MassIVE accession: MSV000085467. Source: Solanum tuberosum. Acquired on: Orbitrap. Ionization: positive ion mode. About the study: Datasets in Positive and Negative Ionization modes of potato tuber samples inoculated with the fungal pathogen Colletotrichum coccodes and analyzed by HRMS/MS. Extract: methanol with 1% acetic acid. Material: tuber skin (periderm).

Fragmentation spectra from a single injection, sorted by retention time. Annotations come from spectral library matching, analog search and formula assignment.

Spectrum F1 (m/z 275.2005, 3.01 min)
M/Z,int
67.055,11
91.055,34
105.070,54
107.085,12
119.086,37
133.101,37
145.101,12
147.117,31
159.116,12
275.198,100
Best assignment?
The ion is C18H27O2+. Class: Fatty Acyls.
Assigned peaks: 67.055 C5H7+; 91.055 C7H7+; 105.070 C8H9+; 107.085 C8H11+; 119.086 C9H11+; 133.101 C10H13+; 145.101 C11H13+; 147.117 C11H15+; 159.116 C12H15+

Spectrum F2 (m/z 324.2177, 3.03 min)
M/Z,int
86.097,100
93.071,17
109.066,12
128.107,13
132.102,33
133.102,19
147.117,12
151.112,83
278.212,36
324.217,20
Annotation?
Level 2: JA-L-Ile | C18H29NO4 | [M+H]+ | CCC=CCC1C(=O)CCC1CC(=O)NC(C(=O)O)C(C)CC Regioisomers cannot be ruled out by MS2. (Organic acids and derivatives > Carboxylic acids and derivatives).
Assigned peaks: 86.097 C5H12N+; 93.071 C7H9+; 109.066 C7H9O+; 128.107 C7H14NO+; 132.102 C6H14NO2+; 133.102 C10H13+; 147.117 C11H15+; 151.112 C10H15O+; 278.212 C17H28NO2+ loss of CH2O2; 324.217 precursor

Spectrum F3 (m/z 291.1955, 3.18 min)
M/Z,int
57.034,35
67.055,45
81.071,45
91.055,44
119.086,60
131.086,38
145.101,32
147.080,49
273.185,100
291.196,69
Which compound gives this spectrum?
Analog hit: Prostaglandin A1 | CCCCCC(O)C=CC1C=CC(=O)C1CCCCCCC(=O)O | [M+H-H2O]+ | delta -28.0313 | -C2H4. That gives C18H27O3+. The formula is firmer than the structure.
Assigned peaks: 67.055 C5H7+; 81.071 C6H9+; 91.055 C7H7+; 119.086 C9H11+; 131.086 C10H11+; 145.101 C11H13+; 147.080 C10H11O+; 273.185 C18H25O2+ loss of H2O; 291.196 precursor

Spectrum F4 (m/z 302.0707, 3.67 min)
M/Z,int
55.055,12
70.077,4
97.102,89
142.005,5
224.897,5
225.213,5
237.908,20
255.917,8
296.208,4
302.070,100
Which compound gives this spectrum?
The ion is C14H18Cl2NO2+. Class: Benzene and substituted derivatives.
Assigned peaks: 55.055 C4H7+; 97.102 C7H13+; 142.005 C6H5ClNO+; 302.070 precursor

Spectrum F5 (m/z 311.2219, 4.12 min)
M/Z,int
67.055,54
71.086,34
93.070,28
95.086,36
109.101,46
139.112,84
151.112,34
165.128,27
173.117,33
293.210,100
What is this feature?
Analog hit: FA 18:3;O | [M+H]+ | delta +15.9949 | +O. Ion C18H31O4+, neutral C18H30O4. The formula is firmer than the structure.
Assigned peaks: 67.055 C5H7+; 71.086 C5H11+; 93.070 C7H9+; 95.086 C7H11+; 109.101 C8H13+; 139.112 C9H15O+; 151.112 C10H15O+; 165.128 C11H17O+; 293.210 C18H29O3+ loss of H2O

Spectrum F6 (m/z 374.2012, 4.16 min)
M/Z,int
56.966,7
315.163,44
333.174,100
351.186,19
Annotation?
Unknown.

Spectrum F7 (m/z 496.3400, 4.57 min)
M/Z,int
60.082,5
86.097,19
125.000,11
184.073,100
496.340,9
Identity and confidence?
The ion is C24H51NO7P+. Class: Glycerophospholipids.
Assigned peaks: 60.082 C3H10N+; 86.097 C5H12N+; 125.000 C2H6O4P+; 184.073 C5H15NO4P+; 496.340 precursor

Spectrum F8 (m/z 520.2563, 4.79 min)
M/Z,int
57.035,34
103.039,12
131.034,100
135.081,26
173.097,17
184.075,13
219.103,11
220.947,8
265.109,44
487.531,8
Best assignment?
The ion is C27H38NO9+. Class: Benzene and substituted derivatives.
Assigned peaks: 103.039 C4H7O3+; 131.034 C5H7O4+; 135.081 C9H11O+; 173.097 C12H13O+; 219.103 C13H15O3+; 265.109 C17H15NO2+•

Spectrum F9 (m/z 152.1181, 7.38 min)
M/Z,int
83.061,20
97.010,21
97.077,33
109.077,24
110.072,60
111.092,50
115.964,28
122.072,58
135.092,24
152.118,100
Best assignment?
Best ion formula, uncertain: C8H14N3+.
Assigned peaks: 83.061 C4H7N2+ loss of C4H7N; 97.077 C5H9N2+ loss of C3H5N; 109.077 C6H9N2+ loss of C2H5N; 110.072 C5H8N3+ loss of C3H6; 111.092 C6H11N2+ loss of C2H3N; 122.072 C6H8N3+ loss of C2H6; 135.092 C8H11N2+ loss of NH3; 152.118 precursor
